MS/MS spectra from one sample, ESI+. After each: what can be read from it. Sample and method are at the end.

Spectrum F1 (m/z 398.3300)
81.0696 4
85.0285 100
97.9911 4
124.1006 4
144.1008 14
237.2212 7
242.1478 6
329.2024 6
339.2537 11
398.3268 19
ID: Fragments are those of a acylcarnitine. Mass fits CAR 16:1, C23H43NO4, as [M+H]+. Elutes at 382 s.
Peak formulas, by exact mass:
  85.0285 = C4H5O2+
  237.2212 = C16H29O+ loss of C7H15NO3
  339.2537 = C20H35O4+ loss of C3H9N
  398.3268 = precursor

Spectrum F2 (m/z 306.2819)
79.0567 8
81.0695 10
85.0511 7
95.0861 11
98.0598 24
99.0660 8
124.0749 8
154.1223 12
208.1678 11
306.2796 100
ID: Ion formula C20H36NO+; adduct and structure open. Estimated probability 0.96. Elutes at 366 s.
Peak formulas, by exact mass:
  81.0695 = C6H9+
  95.0861 = C7H11+
  98.0598 = C5H8NO+
  124.0749 = C7H10NO+ loss of C13H26
  154.1223 = C9H16NO+ loss of C11H20
  306.2796 = precursor

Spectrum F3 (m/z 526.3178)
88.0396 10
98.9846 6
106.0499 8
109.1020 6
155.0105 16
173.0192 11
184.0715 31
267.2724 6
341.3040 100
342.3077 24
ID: Ion formula C24H49NO9P+; adduct and structure open. Likely class: Glycerophospholipids. Estimated probability 1.00. Elutes at 422 s.
Peak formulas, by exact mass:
  88.0396 = C3H6NO2+
  98.9846 = H4O4P+
  106.0499 = C3H8NO3+
  109.1020 = C8H13+
  155.0105 = C3H8O5P+
  341.3040 = C21H41O3+ loss of C3H8NO6P

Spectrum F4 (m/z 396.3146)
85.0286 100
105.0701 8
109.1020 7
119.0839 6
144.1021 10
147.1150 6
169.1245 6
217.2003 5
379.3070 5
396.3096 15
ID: Ion formula C23H42NO4+; adduct and structure open. Likely class: Fatty Acyls. Estimated probability 1.00. Elutes at 363 s.
Peak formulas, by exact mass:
  85.0286 = C4H5O2+
  105.0701 = C8H9+
  109.1020 = C8H13+
  144.1021 = C7H14NO2+
  396.3096 = precursor

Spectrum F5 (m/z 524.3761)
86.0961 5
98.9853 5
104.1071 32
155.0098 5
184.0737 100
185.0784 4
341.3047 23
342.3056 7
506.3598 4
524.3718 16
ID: LPC 18:0, C26H54NO7P, [M+H]+; lysophosphatidylcholine by its class-specific fragments. Elutes at 427 s.
Peak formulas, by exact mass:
  86.0961 = C5H12N+
  104.1071 = C5H14NO+
  155.0098 = C3H8O5P+
  184.0737 = C5H15NO4P+
  341.3047 = C21H41O3+ loss of C5H14NO4P
  506.3598 = C26H53NO6P+ loss of H2O
  524.3718 = precursor

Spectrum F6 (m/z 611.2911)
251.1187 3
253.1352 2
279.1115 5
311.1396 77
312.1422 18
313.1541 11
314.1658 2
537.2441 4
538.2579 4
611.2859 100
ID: Ion C35H39N4O6+, likely [M+H]+ of C35H38N4O6; structure open. Likely class: Tetrapyrroles and derivatives. Estimated probability 0.95. Elutes at 395 s.
Ranked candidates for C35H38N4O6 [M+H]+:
  C=CC1=C(C)C(C=c2[nH]c(=Cc3[nH]c(C=C4NC(=O)C(C)=C4C=C)c(C)c3CCC(=O)OC)c(CCC(=O)OC)c2C)=NC1=O, p=0.30
  C=CC1=C(C)C(C=C2NC(=O)C(CCC(=O)OC)=C2C)=NC1=Cc1[nH]c(C=C2NC(=O)C(CCC(=O)OC)=C2C)c(C=C)c1C, p=0.04
  C=CC1=C(C)C(=O)NC1=Cc1[nH]c(C=c2[nH]c(=CC3=NC(=O)C(C)=C3C=C)c(C)c2CCC(=O)OC)c(CCC(=O)OC)c1C, p=0.03
  none of these, p=0.63
Peak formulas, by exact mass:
  251.1187 = C16H15N2O+
  311.1396 = C18H19N2O3+
  313.1541 = C18H21N2O3+
  611.2859 = precursor

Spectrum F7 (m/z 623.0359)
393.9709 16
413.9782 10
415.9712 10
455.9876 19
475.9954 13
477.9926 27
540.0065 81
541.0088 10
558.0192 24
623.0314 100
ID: Unknown. Elutes at 514 s.

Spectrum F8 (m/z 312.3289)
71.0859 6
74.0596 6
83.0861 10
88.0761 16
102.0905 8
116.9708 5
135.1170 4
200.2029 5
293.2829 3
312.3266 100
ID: Ion C20H42NO+, likely [M+H]+ of C20H41NO; structure open. Estimated probability 0.90. Elutes at 550 s.
Ranked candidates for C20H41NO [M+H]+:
  Icosanamide, CCCCCCCCCCCCCCCCCCCC(N)=O, p=0.50
  3,7,11,15-tetramethylhexadecanamide, CC(C)CCCC(C)CCCC(C)CCCC(C)CC(N)=O, p=0.04
  none of these, p=0.46
Peak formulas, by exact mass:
  71.0859 = C5H11+
  74.0596 = C3H8NO+
  83.0861 = C6H11+
  88.0761 = C4H10NO+
  102.0905 = C5H12NO+
  135.1170 = C10H15+ loss of C10H27NO
  312.3266 = precursor

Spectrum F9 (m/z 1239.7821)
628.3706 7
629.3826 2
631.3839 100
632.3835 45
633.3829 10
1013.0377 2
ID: Unknown. Elutes at 475 s.

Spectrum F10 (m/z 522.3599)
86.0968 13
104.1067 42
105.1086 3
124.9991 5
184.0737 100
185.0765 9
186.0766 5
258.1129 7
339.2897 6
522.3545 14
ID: LPC 18:1, C26H52NO7P, [M+H]+; lysophosphatidylcholine by its class-specific fragments. Elutes at 400 s.
Peak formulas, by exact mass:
  86.0968 = C5H12N+
  104.1067 = C5H14NO+
  124.9991 = C2H6O4P+
  184.0737 = C5H15NO4P+
  339.2897 = C21H39O3+ loss of C5H14NO4P
  522.3545 = precursor

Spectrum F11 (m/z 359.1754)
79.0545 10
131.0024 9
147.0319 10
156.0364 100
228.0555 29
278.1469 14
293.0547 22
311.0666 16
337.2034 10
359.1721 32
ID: Not annotated. Elutes at 367 s.

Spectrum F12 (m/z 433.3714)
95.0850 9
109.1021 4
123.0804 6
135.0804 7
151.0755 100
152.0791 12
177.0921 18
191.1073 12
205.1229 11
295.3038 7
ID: Ion C28H49O3+, likely [M+H]+ of C28H48O3; structure open. Likely class: Prenol lipids. Estimated probability 0.91. Elutes at 474 s.
Ranked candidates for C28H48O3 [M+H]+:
  13'-Hydroxy-gamma-tocopherol, Cc1c(O)cc2c(c1C)OC(C)(CCCC(C)CCCC(C)CCCC(C)CO)CC2, p=0.30
  Cc1cc(O)c(C)c2c1OC(C)(CCCC(C)CCCC(C)CCCC(C)CO)CC2 (in silico), p=0.04
  none of these, p=0.66
Peak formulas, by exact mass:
  95.0850 = C7H11+
  109.1021 = C8H13+
  123.0804 = C8H11O+
  135.0804 = C9H11O+
  151.0755 = C9H11O2+
  177.0921 = C11H13O2+
  191.1073 = C12H15O2+
  205.1229 = C13H17O2+

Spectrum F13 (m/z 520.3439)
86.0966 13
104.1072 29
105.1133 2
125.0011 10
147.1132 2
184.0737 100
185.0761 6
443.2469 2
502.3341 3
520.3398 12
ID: LPC 18:2, C26H50NO7P, [M+H]+; lysophosphatidylcholine by its class-specific fragments. Elutes at 377 s.
Peak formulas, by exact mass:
  86.0966 = C5H12N+
  104.1072 = C5H14NO+
  184.0737 = C5H15NO4P+
  520.3398 = precursor

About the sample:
Organism or sample type: Homo sapiens
Instrument: maXis
Study design: Untargeted metabolomics of human fecal samples from people with inflammatory bowel disease (Crohn's disease, ulcerative colitis) and healthy people, to relate metabolite profiles to disease group and severity. Runs include extraction blanks, no-injection blanks and standard mixes.
Preparation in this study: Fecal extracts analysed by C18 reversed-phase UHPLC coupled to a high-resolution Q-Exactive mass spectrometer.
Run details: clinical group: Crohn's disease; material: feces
Project: IBD Severity Part 2 Human Samples
MassIVE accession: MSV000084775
